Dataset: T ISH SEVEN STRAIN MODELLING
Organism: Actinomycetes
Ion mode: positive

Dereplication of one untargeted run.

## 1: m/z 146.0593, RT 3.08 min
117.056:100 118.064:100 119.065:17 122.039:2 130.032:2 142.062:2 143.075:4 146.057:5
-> Composition C9H8NO+; not identified further. Estimated probability 1.00.
Peaks:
118.064 = C8H8N+ (CO lost)

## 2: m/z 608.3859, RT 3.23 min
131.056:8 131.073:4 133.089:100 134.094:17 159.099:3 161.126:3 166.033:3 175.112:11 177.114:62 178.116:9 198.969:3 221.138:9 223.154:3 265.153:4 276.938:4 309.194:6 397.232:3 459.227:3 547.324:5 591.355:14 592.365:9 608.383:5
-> Composition C26H58NO14+; not identified further. Class: Organooxygen compounds. Estimated probability 1.00.
Peaks:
175.112 = C12H15O+
221.138 = C10H21O5+
591.355 = C26H55O14+ (NH3 lost)
608.383 = C26H58NO14+ precursor

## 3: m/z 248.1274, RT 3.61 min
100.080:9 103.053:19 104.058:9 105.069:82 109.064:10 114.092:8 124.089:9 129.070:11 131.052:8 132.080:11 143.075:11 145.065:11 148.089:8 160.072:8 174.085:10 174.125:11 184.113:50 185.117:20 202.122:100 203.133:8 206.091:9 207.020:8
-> Ion C14H18NO3+, likely [M+H]+ of C14H17NO3; structure open. Estimated probability 0.86.
Candidates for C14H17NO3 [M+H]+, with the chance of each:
0.27 CC(C)C(NC(=O)C1Cc2ccccc21)C(=O)O
0.73 something else
Peaks:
103.053 = C8H7+
105.069 = C8H9+
109.064 = C7H9O+
114.092 = C6H12NO+
129.070 = C10H9+
132.080 = C9H10N+
145.065 = C10H9O+
184.113 = C13H14N+ (CH2O2 + H2O lost)
202.122 = C13H16NO+ (CH2O2 lost)
